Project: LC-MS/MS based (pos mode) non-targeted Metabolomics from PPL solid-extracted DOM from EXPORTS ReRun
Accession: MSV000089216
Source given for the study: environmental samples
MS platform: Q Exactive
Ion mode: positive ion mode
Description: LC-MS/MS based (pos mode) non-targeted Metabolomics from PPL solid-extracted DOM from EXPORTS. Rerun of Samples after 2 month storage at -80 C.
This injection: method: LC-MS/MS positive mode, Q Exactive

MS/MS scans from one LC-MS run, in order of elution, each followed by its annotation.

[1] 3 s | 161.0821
161.0822 100 precursor
120.0558 89 C6H6N3+ loss of C2H3N
93.0452 79 C5H5N2+ loss of C3H4N2
68.0501 49 C4H6N+ loss of C4H3N3
121.0636 28 C6H7N3+•
96.0448 28
79.0296 22 C4H3N2+ loss of C4H6N2
95.0608 22 C5H7N2+ loss of C3H2N2
134.0714 22 C7H8N3+ loss of HCN
119.0606 20 C7H7N2+ loss of CH2N2
54.0345 15 C3H4N+
92.0499 12 C6H6N+ loss of C2H3N3
69.0454 11 C3H5N2+ loss of C5H4N2
67.0297 10 C3H3N2+ loss of C5H6N2
111.0556 10
108.0560 8 C5H6N3+ loss of C3H3N
133.0647 7
107.0607 6 C6H7N2+ loss of C2H2N2
Assignment: Composition C8H9N4+; not identified further. Confidence 1.00.

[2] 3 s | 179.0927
137.0822 100 C6H9N4+ loss of C2H2O
95.0608 33 C5H7N2+ loss of C3H4N2O
179.0926 13 precursor
68.0501 8 C4H6N+
161.0824 5 C8H9N4+ loss of H2O
120.0558 5 C6H6N3+ loss of C2H5NO
110.0715 3
69.0455 2
96.0561 1
161.0955 1
Assignment: Composition C8H11N4O+; not identified further. Confidence 1.00.

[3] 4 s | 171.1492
89.0714 100 C3H9N2O+ loss of C6H10
72.0450 89 C3H6NO+ loss of C6H13N
171.1492 84 precursor
83.0860 22 C6H11+ loss of C3H8N2O
55.0549 11 C4H7+
Assignment: C9H19N2O+; most likely C9H18N2O as [M+H]+. No structure assigned. Confidence 0.91.
Possible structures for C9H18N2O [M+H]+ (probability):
- 3-Cyclohexyl-1,1-dimethylurea, CN(C)C(=O)NC1CCCCC1 (0.14)
- something else (0.86)

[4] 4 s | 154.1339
57.0454 100 C2H5N2+ loss of C6H11N
154.1339 73 precursor
98.0717 43 C4H8N3+ loss of C4H8
113.1075 15 C6H13N2+ loss of C2H3N
57.0705 13 C4H9+ loss of C4H7N3
71.0609 4
96.0811 4
81.0449 2
112.0508 2
72.0815 2
114.9173 1
65.9613 1
53.0636 1
88.0648 1
Assignment: C8H16N3+; most likely C8H15N3 as [M+H]+. No structure assigned. Confidence 0.90.

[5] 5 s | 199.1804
74.0970 100 C4H12N+
100.0761 34 C5H10NO+ loss of C6H13N
199.1810 27 precursor
72.0449 8 C3H6NO+
83.0858 7 C6H11+
69.0704 5 C5H9+
55.0547 3
116.9192 3
91.0924 2
Assignment: C11H23N2O+; most likely C11H22N2O as [M+H]+. No structure assigned. Likely class: Organic carbonic acids and derivatives. Confidence 0.96.
Possible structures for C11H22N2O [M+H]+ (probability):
- 3-cyclohexyl-1,1-diethylurea, CCN(CC)C(=O)NC1CCCCC1 (0.20)
- something else (0.80)

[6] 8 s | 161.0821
161.0822 100 precursor
120.0558 91 C6H6N3+ loss of C2H3N
93.0452 78 C5H5N2+ loss of C3H4N2
68.0501 47 C4H6N+ loss of C4H3N3
121.0636 27 C6H7N3+•
96.0448 26
95.0608 22 C5H7N2+ loss of C3H2N2
79.0296 21 C4H3N2+ loss of C4H6N2
134.0713 21 C7H8N3+ loss of HCN
119.0606 20 C7H7N2+ loss of CH2N2
54.0345 14 C3H4N+
69.0454 11 C3H5N2+ loss of C5H4N2
92.0500 10 C6H6N+ loss of C2H3N3
67.0297 10 C3H3N2+ loss of C5H6N2
111.0555 9
136.0506 7
108.0559 7 C5H6N3+ loss of C3H3N
66.0345 7 C4H4N+ loss of C4H5N3
Assignment: Composition C8H9N4+; not identified further. Confidence 1.00.

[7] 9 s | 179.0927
137.0823 100 C6H9N4+ loss of C2H2O
95.0608 37 C5H7N2+ loss of C3H4N2O
179.0925 13 precursor
68.0501 9 C4H6N+
161.0821 7 C8H9N4+ loss of H2O
120.0557 5 C6H6N3+ loss of C2H5NO
110.0718 4
96.0560 2
69.0453 2
Assignment: Composition C8H11N4O+; not identified further. Confidence 1.00.

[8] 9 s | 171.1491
89.0714 100 C3H9N2O+ loss of C6H10
72.0450 89 C3H6NO+ loss of C6H13N
171.1492 77 precursor
83.0860 26 C6H11+ loss of C3H8N2O
55.0549 15 C4H7+
69.0703 3
132.1625 2
Assignment: C9H19N2O+; most likely C9H18N2O as [M+H]+. No structure assigned. Confidence 0.90.
Possible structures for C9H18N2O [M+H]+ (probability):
- 3-Cyclohexyl-1,1-dimethylurea, CN(C)C(=O)NC1CCCCC1 (0.14)
- something else (0.86)

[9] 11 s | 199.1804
74.0970 100 C4H12N+
100.0760 30 C5H10NO+ loss of C6H13N
199.1805 24 precursor
83.0860 9 C6H11+
72.0450 7 C3H6NO+
69.0705 3
55.0550 3
109.0657 3
112.0697 2
Assignment: C11H23N2O+; most likely C11H22N2O as [M+H]+. No structure assigned. Likely class: Organic carbonic acids and derivatives. Confidence 0.96.
Possible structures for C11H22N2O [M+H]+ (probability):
- 3-cyclohexyl-1,1-diethylurea, CCN(CC)C(=O)NC1CCCCC1 (0.20)
- something else (0.80)

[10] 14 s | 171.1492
89.0714 100 C3H9N2O+ loss of C6H10
72.0450 85 C3H6NO+ loss of C6H13N
171.1492 81 precursor
83.0861 24 C6H11+ loss of C3H8N2O
55.0548 8 C4H7+
69.0704 6 C5H9+
55.9976 2
54.0599 2
Assignment: C9H19N2O+; most likely C9H18N2O as [M+H]+. No structure assigned. Confidence 0.90.
Possible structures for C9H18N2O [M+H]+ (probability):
- 3-Cyclohexyl-1,1-dimethylurea, CN(C)C(=O)NC1CCCCC1 (0.14)
- something else (0.86)

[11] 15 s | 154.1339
57.0454 100 C2H5N2+ loss of C6H11N
154.1340 65 precursor
98.0717 42 C4H8N3+ loss of C4H8
113.1078 17 C6H13N2+ loss of C2H3N
57.0706 16 C4H9+ loss of C4H7N3
96.0811 6 C6H10N+ loss of C2H6N2
71.0610 3
81.0454 2
75.0330 1
92.9231 1
55.0550 1
128.0054 1
106.9594 1
Assignment: C8H16N3+; most likely C8H15N3 as [M+H]+. No structure assigned. Confidence 0.91.

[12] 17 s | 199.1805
74.0971 100 C4H12N+
100.0762 34 C5H10NO+ loss of C6H13N
199.1812 25 precursor
83.0861 7 C6H11+
69.0705 5 C5H9+
72.0452 4 C3H6NO+
81.0707 3
110.0110 3
Assignment: C11H23N2O+; most likely C11H22N2O as [M+H]+. No structure assigned. Likely class: Organic carbonic acids and derivatives. Confidence 0.96.
Possible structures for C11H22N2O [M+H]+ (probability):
- 3-cyclohexyl-1,1-diethylurea, CCN(CC)C(=O)NC1CCCCC1 (0.20)
- something else (0.80)

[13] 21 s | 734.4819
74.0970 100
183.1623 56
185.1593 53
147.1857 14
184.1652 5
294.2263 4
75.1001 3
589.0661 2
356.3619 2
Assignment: Unknown.

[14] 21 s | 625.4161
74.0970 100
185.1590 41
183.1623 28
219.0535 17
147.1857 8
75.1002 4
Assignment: No confident match or formula.

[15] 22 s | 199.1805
74.0971 100 C4H12N+
100.0761 29 C5H10NO+ loss of C6H13N
199.1807 21 precursor
83.0859 6 C6H11+
72.0451 5 C3H6NO+
128.9501 3
55.0550 3
146.9615 2
117.1029 2
69.0704 2
Assignment: C11H23N2O+; most likely C11H22N2O as [M+H]+. No structure assigned. Likely class: Organic carbonic acids and derivatives. Confidence 0.96.
Possible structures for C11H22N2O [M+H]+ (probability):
- 3-cyclohexyl-1,1-diethylurea, CCN(CC)C(=O)NC1CCCCC1 (0.20)
- something else (0.80)

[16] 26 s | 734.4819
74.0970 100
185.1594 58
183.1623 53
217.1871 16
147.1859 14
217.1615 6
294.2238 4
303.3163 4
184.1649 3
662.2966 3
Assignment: No annotation.

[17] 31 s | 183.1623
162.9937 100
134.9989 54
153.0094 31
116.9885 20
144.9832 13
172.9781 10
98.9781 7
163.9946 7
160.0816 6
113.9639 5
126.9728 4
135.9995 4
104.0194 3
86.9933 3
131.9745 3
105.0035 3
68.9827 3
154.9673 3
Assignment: No confident match or formula.

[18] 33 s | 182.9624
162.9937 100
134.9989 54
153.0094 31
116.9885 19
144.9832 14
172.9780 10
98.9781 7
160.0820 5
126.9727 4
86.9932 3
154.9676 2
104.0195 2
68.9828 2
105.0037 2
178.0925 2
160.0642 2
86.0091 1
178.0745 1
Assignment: No confident match or formula.

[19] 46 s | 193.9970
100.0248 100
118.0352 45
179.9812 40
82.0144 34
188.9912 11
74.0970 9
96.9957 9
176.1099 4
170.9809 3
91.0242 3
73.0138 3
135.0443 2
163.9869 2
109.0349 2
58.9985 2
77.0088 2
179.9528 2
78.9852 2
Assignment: Unassigned.

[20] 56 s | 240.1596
240.1590 100 precursor
222.1488 4 C13H20NO2+ loss of H2O
222.0756 4
222.2634 3
150.0908 3 C9H12NO+ loss of C4H10O2
180.1380 2 C11H18NO+ loss of C2H4O2
176.0701 2
166.1227 2 C10H16NO+ loss of C3H6O2
194.1166 2
194.0796 1
94.0653 1 C6H8N+
172.0970 1 C8H14NO3+ loss of C5H8
140.0704 1 C7H10NO2+
223.1084 1
84.0811 1 C5H10N+
60.0412 1
182.1181 1 C10H16NO2+ loss of C3H6O
194.1533 1
Assignment: Composition C13H22NO3+; not identified further. Confidence 0.95.

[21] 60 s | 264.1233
264.1237 100 precursor
196.0973 10 C10H14NO3+ loss of C4H4O
246.1131 8 C14H16NO3+ loss of H2O
220.8943 4
218.1182 4 C13H16NO2+ loss of CH2O2
104.0710 3 C4H10NO2+
204.1022 3 C12H14NO2+ loss of C2H4O2
85.0288 3 C4H5O2+
111.0443 3 C6H7O2+
112.0762 3 C6H10NO+
246.1491 2
220.1333 2 C13H18NO2+ loss of CO2
190.0863 2 C11H12NO2+ loss of C3H6O2
232.0956 2
83.0495 2 C5H7O+
218.0805 2
160.1131 2 C11H14N+
128.0704 2 C6H10NO2+
Assignment: Composition C14H18NO4+; not identified further. Confidence 0.96.

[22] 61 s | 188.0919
84.0449 100 C4H6NO+
188.0915 51 precursor
128.0709 33 C6H10NO2+ loss of C2H4O2
160.0969 28 C7H14NO3+ loss of CO
126.0552 28 C6H8NO2+ loss of C2H6O2
129.0547 26 C6H9O3+ loss of C2H5NO
60.0451 25 C2H6NO+
86.0608 24 C4H8NO+
156.1131 21
83.0497 19 C5H7O+
167.0555 17
111.0444 17 C6H7O2+ loss of C2H7NO2
85.0288 16 C4H5O2+
97.0288 15 C5H5O2+ loss of C3H9NO2
110.0603 14 C6H8NO+ loss of C2H6O3
146.0813 13 C6H12NO3+ loss of C2H2O
170.0812 12 C8H12NO3+ loss of H2O
114.0916 10 C6H12NO+ loss of C2H2O3
Assignment: Composition C8H14NO4+; not identified further. Likely class: Organooxygen compounds. Confidence 1.00.

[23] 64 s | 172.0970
96.0448 100 C5H6NO+ loss of C3H8O2
172.0968 85 precursor
113.0600 68 C6H9O2+ loss of C2H5NO
154.0863 31 C8H12NO2+ loss of H2O
85.0654 22 C5H9O+ loss of C3H5NO2
69.0341 20 C4H5O+
148.9772 16
58.0658 15 C3H8N+
110.0604 13 C6H8NO+ loss of C2H6O2
98.0606 10 C5H8NO+ loss of C3H6O2
57.0341 8 C3H5O+
112.0759 7 C6H10NO+ loss of C2H4O2
95.0496 6 C6H7O+ loss of C2H7NO2
89.9403 6
55.0549 5 C4H7+
130.9664 5
60.0451 5 C2H6NO+
67.0549 4 C5H7+
Assignment: Composition C8H14NO3+; not identified further. Confidence 0.99.

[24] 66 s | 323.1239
323.1240 100 precursor
74.0972 35 C4H12N+
305.1125 22
236.1136 11
237.9720 10
305.1486 9
277.1183 9 C14H17N2O4+ loss of CH2O2
259.1088 7 C14H15N2O3+ loss of CH2O2 + H2O
152.0349 7 C7H6NO3+
306.0961 6
220.1197 6
260.0925 6 C14H14NO4+ loss of CH5NO2
287.1032 6 C15H15N2O4+ loss of 2 H2O
162.0910 6 C10H12NO+
261.1249 6 C14H17N2O3+ loss of CH2O3
121.1021 5 C9H13+
111.0450 5 C6H7O2+
124.0757 5 C7H10NO+
Assignment: Composition C15H19N2O6+; not identified further. Confidence 0.96.

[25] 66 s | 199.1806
74.0971 100 C4H12N+
100.0761 28 C5H10NO+ loss of C6H13N
199.1802 19 precursor
72.0449 9 C3H6NO+
83.0860 6 C6H11+
194.0432 5
153.1018 5
181.0989 3
139.0868 3
55.0549 3
153.0554 3
58.0657 3
86.0607 3
180.9819 3
81.0704 2
157.0968 2
Assignment: C11H23N2O+; most likely C11H22N2O as [M+H]+. No structure assigned. Likely class: Organic carbonic acids and derivatives. Confidence 0.94.
Possible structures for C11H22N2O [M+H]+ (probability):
- 3-cyclohexyl-1,1-diethylurea, CCN(CC)C(=O)NC1CCCCC1 (0.20)
- something else (0.80)

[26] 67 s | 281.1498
281.1496 100 precursor
245.1285 52 C14H17N2O2+ loss of 2 H2O
263.1388 32 C14H19N2O3+ loss of H2O
263.1028 4
221.1284 3 C12H17N2O2+ loss of C2H4O2
164.9203 1
264.0864 1
223.0141 1
266.9991 1
235.1072 1
219.1134 1
263.1728 1
80.9486 1
245.0967 1
263.0714 1
177.1022 1
217.0976 1
91.0579 1
Assignment: Composition C14H21N2O4+; not identified further. Confidence 0.99.
Possible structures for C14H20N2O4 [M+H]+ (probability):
- NCCCC(NC(Cc1ccccc1)C(=O)O)C(=O)O (0.16)
- 2,5-bis(propylamino)terephthalic acid, CCCNc1cc(C(=O)O)c(NCCC)cc1C(=O)O (0.09)
- something else (0.75)

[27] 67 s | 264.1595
264.1586 100 precursor
196.0970 17 C10H14NO3+ loss of C5H8
144.0660 6 C6H10NO3+
246.1109 5
218.1175 3 C13H16NO2+ loss of C2H6O
111.0442 3 C6H7O2+
181.1455 3
221.2791 2
204.1020 2 C12H14NO2+ loss of C3H8O
246.1485 2 C15H20NO2+ loss of H2O
236.1268 2
180.1380 2 C11H18NO+ loss of C4H4O2
186.0910 2 C12H12NO+ loss of C3H10O2
128.0705 2 C6H10NO2+
247.1086 1
236.0913 1
66.0381 1
218.0808 1
Assignment: Composition C15H22NO3+; not identified further. Confidence 0.95.

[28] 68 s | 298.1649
298.1647 100 precursor
74.0970 8 C4H12N+
124.0758 8 C7H10NO+
238.1447 5 C13H20NO3+ loss of C2H4O2
280.1254 5
88.0399 4 C3H6NO2+
142.0859 4 C7H12NO2+
122.0602 4 C7H8NO+
110.0602 4 C6H8NO+
96.0811 4 C6H10N+
140.0706 4 C7H10NO2+
136.0746 3
280.1575 3
164.0706 3 C9H10NO2+
135.0804 3 C9H11O+
163.0748 3 C10H11O2+
Assignment: Composition C15H24NO5+; not identified further. Confidence 0.96.

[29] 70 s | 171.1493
171.1492 100 precursor
89.0715 92 C3H9N2O+ loss of C6H10
72.0451 88 C3H6NO+ loss of C6H13N
83.0861 25 C6H11+ loss of C3H8N2O
55.0550 11 C4H7+
147.9449 5
83.0495 5 C5H7O+ loss of C4H12N2
111.0444 5
129.0741 5
125.0602 4
112.0759 4
112.0475 3
88.9087 3
140.0708 3
153.0545 2
106.1015 2
97.0653 2
153.0747 2
Assignment: C9H19N2O+; most likely C9H18N2O as [M+H]+. No structure assigned. Confidence 0.93.
Possible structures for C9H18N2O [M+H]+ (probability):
- 3-Cyclohexyl-1,1-dimethylurea, CN(C)C(=O)NC1CCCCC1 (0.43)
- something else (0.57)
